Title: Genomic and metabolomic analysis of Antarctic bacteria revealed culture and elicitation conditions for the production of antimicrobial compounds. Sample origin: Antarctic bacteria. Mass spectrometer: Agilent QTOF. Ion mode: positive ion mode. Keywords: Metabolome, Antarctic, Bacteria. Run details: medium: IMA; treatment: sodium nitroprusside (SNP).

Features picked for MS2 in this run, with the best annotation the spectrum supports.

dict(spectrumId=1, pepmass=192.1738, charge="1+", rtSec=94, peakList={65.038: (100, "C5H5+ (C8H17N lost)"), 77.038: (84, "C6H5+ (C7H17N lost)"), 66.045: 56, 106.064: (37, "C7H8N+ (C6H14 lost)"), 79.053: (28, "C6H7+ (C7H15N lost)"), 120.081: (21, "C8H10N+ (C5H12 lost)"), 92.048: (20, "C6H6N+ (C7H16 lost)"), 78.041: 19, 107.073: 19, 66.032: (17, "C4H4N+ (C9H18 lost)"), 67.049: 16, 80.047: 15, 54.020: 14, 51.023: (14, "C4H3+ (C9H19N lost)"), 53.039: (10, "C4H5+ (C9H17N lost)"), 93.052: 8, 68.009: 8, 52.032: 7, 67.039: 6, 62.015: 5, 118.069: 5, 88.017: 5, 63.023: (4, "C5H3+ (C8H19N lost)"), 50.012: 4, 58.062: 4, 112.031: 4, 58.992: 4, 166.061: 4})
Composition C13H22N+; not identified further. Likely class: Pyridines and derivatives. (p = 1.00)

dict(spectrumId=2, pepmass=219.1734, charge="1+", rtSec=105, peakList={91.054: (100, "C7H7+ (C8H16O lost)"), 77.039: (87, "C6H5+ (C9H18O lost)"), 78.046: 40, 103.055: (29, "C8H7+ (C7H16O lost)"), 115.054: (21, "C9H7+ (C6H16O lost)"), 79.052: 21, 128.061: 20, 94.065: 18, 65.038: (13, "C5H5+ (C10H18O lost)"), 127.051: 12, 119.083: 11, 114.990: 11, 67.051: 11, 68.046: 10, 89.043: 9, 102.046: 8, 117.068: 7, 81.068: (7, "C6H9+ (C9H14O lost)"), 154.068: 7, 104.057: 7, 130.066: 6, 129.072: 5, 51.018: 5, 92.060: 5, 142.071: 4, 55.059: 4, 120.080: 3, 52.970: 2})
Composition C15H23O+; not identified further. (p = 0.99)

dict(spectrumId=3, pepmass=185.1066, charge="1+", rtSec=107, peakList={80.049: (100, "C5H6N+ (C7H7N lost)"), 65.037: (84, "C5H5+ (C7H8N2 lost)"), 53.038: (54, "C4H5+ (C8H8N2 lost)"), 51.022: (52, "C4H3+ (C8H10N2 lost)"), 66.046: 33, 81.055: 31, 139.055: (29, "C11H7+ (CH6N2 lost)"), 63.023: (26, "C5H3+ (C7H10N2 lost)"), 113.037: (24, "C9H5+ (C3H8N2 lost)"), 54.033: (22, "C3H4N+ (C9H9N lost)"), 89.036: 21, 114.043: 21, 140.052: 21, 141.051: 19, 66.032: 18, 107.059: (16, "C6H7N2+ (C6H6 lost)"), 64.028: 15, 93.057: 13, 77.038: (13, "C6H5+ (C6H8N2 lost)"), 78.038: 12, 67.049: 12, 76.030: 12, 92.049: (11, "C6H6N+ (C6H7N lost)"), 182.082: 10, 164.045: 10, 91.044: 10, 54.041: 9, 116.049: (9, "C8H6N+ (C4H7N lost)")})
C12H13N2+; most likely C12H12N2 as [M+H]+. No structure assigned. (p = 0.97)

dict(spectrumId=4, pepmass=256.2635, charge="1+", rtSec=113, peakList={70.064: (100, "C4H8N+ (C12H26O lost)"), 57.069: (75, "C4H9+ (C12H25NO lost)"), 139.056: 56, 56.049: (37, "C3H6N+"), 143.070: 35, 170.099: 21})
Composition C16H34NO+; not identified further. (p = 0.98).
Possible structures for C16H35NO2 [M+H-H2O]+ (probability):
Lauryldiethanolamine, CCCCCCCCCCCCN(CCO)CCO (0.30)
none of these (0.70)

dict(spectrumId=5, pepmass=302.3058, charge="1+", rtSec=130, peakList={70.064: (100, "C4H8N+"), 57.071: (79, "C4H9+"), 55.042: 17, 88.072: 15, 68.049: (12, "C4H6N+"), 58.072: 12, 112.105: 11, 71.068: 9, 74.061: (9, "C3H8NO+"), 56.049: (8, "C3H6N+"), 269.108: 8, 55.052: 7, 104.047: 6, 241.084: 5, 65.038: (5, "C5H5+"), 232.106: 5, 53.036: 5, 93.053: 2})
C18H40NO2+; most likely C18H39NO2 as [M+H]+. No structure assigned. Likely class: Organonitrogen compounds. (p = 0.92).
Possible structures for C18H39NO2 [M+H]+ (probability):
2,2'-(Tetradecylimino)diethanol, CCCCCCCCCCCCCCN(CCO)CCO (0.10)
none of these (0.90)

dict(spectrumId=6, pepmass=174.1277, charge="1+", rtSec=146, peakList={65.038: (100, "C5H5+ (C7H11N lost)"), 51.022: (89, "C4H3+ (C8H13N lost)"), 77.039: (76, "C6H5+ (C6H11N lost)"), 115.053: (47, "C9H7+ (C3H9N lost)"), 89.038: (46, "C7H5+ (C5H11N lost)"), 90.047: 46, 91.055: (36, "C7H7+ (C5H9N lost)"), 63.023: (19, "C5H3+ (C7H13N lost)"), 52.030: 16, 75.024: 14, 116.056: 13, 103.052: 12, 78.042: 10, 79.042: 8, 150.046: 8, 76.028: 8, 117.055: 8, 53.040: (7, "C4H5+ (C8H11N lost)"), 164.058: 7, 104.047: 7, 88.031: 6, 142.063: 6, 131.062: 5, 64.031: 5, 54.033: 5, 94.060: 4, 128.059: 4, 151.061: 3})
Composition C12H16N+; not identified further. (p = 1.00)

dict(spectrumId=7, pepmass=637.3055, charge="1+", rtSec=169, peakList={57.070: (100, "C4H9+"), 83.049: (78, "C5H7O+"), 147.117: (35, "C11H15+"), 141.069: (14, "C11H9+"), 151.014: 14, 337.020: 13, 55.054: (13, "C4H7+"), 163.014: 9, 105.070: (9, "C8H9+"), 65.037: 9, 91.054: (8, "C7H7+"), 175.015: 7, 58.073: 7, 119.086: (7, "C9H11+"), 148.119: 7, 132.093: 6, 84.051: 6, 104.061: 5, 117.071: (5, "C9H9+"), 129.070: (5, "C10H9+"), 133.097: 4, 227.040: 3, 159.078: 3, 181.025: 3, 98.987: 3, 254.974: 3, 239.047: 2, 528.837: 2})
Ion C23H46N6NaO13+; neutral C23H46N6O13, RDBE 4; structure open.

dict(spectrumId=8, pepmass=336.3259, charge="1+", rtSec=169, peakList={55.054: (100, "C4H7+"), 79.055: (32, "C6H7+"), 67.054: (31, "C5H7+"), 81.071: 19, 69.070: (14, "C5H9+"), 77.037: (13, "C6H5+"), 57.071: (13, "C4H9+"), 91.051: 13, 53.039: (11, "C4H5+"), 56.056: 10, 55.018: (8, "C3H3O+"), 128.048: 7, 82.063: 6, 57.034: (5, "C3H5O+"), 72.042: 4, 83.070: 4, 83.046: 4, 68.057: 4, 84.088: 3, 103.056: 3, 70.074: 3, 65.036: 3})
Composition C22H42NO+; not identified further. (p = 0.94)

dict(spectrumId=9, pepmass=611.3647, charge="1+", rtSec=195, peakList={57.070: (100, "C4H9+"), 293.072: 47, 387.111: (21, "C24H20O3P+"), 77.039: (13, "C6H5+"), 294.072: 11, 91.054: (7, "C7H7+"), 58.074: 6, 215.021: 5, 105.070: (5, "C8H9+"), 216.030: 4, 55.054: 4, 133.100: 3, 233.035: 3, 388.117: 3, 295.076: 3, 311.089: 3, 275.068: 3, 134.879: 3, 230.113: 3, 132.090: 3, 217.046: 2, 147.114: 2, 95.050: 2})
C40H52O3P+; most likely C40H51O3P as [M+H]+. No structure assigned. Likely class: Benzene and substituted derivatives. (p = 0.96).
Possible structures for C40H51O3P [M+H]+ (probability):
CC(C)(C)c1ccc(OP(=O)(Oc2ccc(C(C)(C)C)cc2C(C)(C)C)c2ccc(-c3ccccc3)cc2)c(C(C)(C)C)c1 (0.07)
CC(C)(C)c1ccc(OP(Oc2ccccc2-c2ccccc2)Oc2ccc(C(C)(C)C)cc2C(C)(C)C)c(C(C)(C)C)c1 (in silico) (0.05)
CC(C)(C)c1ccc(OP(Oc2ccc(-c3ccccc3)cc2)Oc2ccc(C(C)(C)C)cc2C(C)(C)C)c(C(C)(C)C)c1 (in silico) (0.03)
none of these (0.85)

dict(spectrumId=10, pepmass=338.3408, charge="1+", rtSec=212, peakList={55.054: (100, "C4H7+"), 67.054: (21, "C5H7+"), 69.068: (12, "C5H9+"), 79.053: (11, "C6H7+"), 58.070: 10, 77.041: 8, 57.071: 8, 80.047: 7, 107.084: (6, "C8H11+"), 81.071: (5, "C6H9+"), 56.057: 5})
Composition C22H44NO+; not identified further. Likely class: Fatty Acyls. (p = 0.99)
